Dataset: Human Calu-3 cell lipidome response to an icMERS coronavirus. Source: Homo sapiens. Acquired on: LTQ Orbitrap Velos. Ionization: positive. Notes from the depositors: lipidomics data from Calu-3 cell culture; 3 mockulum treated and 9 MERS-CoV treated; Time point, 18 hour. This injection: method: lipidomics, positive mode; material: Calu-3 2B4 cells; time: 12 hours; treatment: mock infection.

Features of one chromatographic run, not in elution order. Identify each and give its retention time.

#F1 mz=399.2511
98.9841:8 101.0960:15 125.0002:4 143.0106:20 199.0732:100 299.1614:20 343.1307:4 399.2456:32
Level 3: C18H39O7P | [M+H]+ | Tri(butoxyethyl)phosphate or isomer | CCCCOCCOP(=O)(OCCOCCCC)OCCOCCCC. Belongs to Organic acids and derivatives / Organic phosphoric acids and derivatives. Observed at 718 s.
Peaks: m/z 98.9841 H4O4P+; m/z 101.0960 C6H13O+; m/z 125.0002 C2H6O4P+; m/z 143.0106 C2H8O5P+; m/z 199.0732 C6H16O5P+; m/z 299.1614 C12H28O6P+

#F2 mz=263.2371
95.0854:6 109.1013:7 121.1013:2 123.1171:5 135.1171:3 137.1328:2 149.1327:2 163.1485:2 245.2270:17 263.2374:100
Composition C18H31O+; not identified further. Class: Fatty Acyls. Observed at 748 s.
Peaks: m/z 95.0854 C7H11+; m/z 109.1013 C8H13+; m/z 121.1013 C9H13+; m/z 123.1171 C9H15+; m/z 135.1171 C10H15+; m/z 137.1328 C10H17+; m/z 149.1327 C11H17+; m/z 163.1485 C12H19+; m/z 245.2270 C18H29+ (loss of H2O); m/z 263.2374 C18H31O+ precursor

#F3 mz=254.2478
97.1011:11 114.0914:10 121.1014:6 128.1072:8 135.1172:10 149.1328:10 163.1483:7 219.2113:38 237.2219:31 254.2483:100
C16H32NO+; most likely C16H31NO as [M+H]+. No structure assigned. Class: Fatty Acyls. Observed at 697 s.
Peaks: m/z 97.1011 C7H13+; m/z 114.0914 C6H12NO+; m/z 121.1014 C9H13+; m/z 128.1072 C7H14NO+; m/z 135.1172 C10H15+; m/z 219.2113 C16H27+ (loss of H2O + NH3); m/z 237.2219 C16H29O+ (loss of NH3); m/z 254.2483 C16H32NO+ precursor

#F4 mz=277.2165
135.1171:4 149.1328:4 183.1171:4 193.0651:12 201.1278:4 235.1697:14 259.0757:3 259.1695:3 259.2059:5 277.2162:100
Composition C18H29O2+; not identified further. Observed at 752 s.
Peaks: m/z 135.1171 C10H15+; m/z 149.1328 C11H17+; m/z 235.1697 C15H23O2+ (loss of C3H6); m/z 259.2059 C18H27O+ (loss of H2O); m/z 277.2162 C18H29O2+ precursor

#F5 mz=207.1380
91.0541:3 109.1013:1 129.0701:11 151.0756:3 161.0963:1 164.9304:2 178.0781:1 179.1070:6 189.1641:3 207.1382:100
Composition C13H19O2+; not identified further. Observed at 700 s.
Peaks: m/z 91.0541 C7H7+; m/z 109.1013 C8H13+ (loss of C5H6O2); m/z 129.0701 C10H9+ (loss of C3H10O2); m/z 151.0756 C9H11O2+ (loss of C4H8); m/z 161.0963 C11H13O+ (loss of C2H6O); m/z 179.1070 C11H15O2+ (loss of C2H4); m/z 207.1382 C13H19O2+ precursor
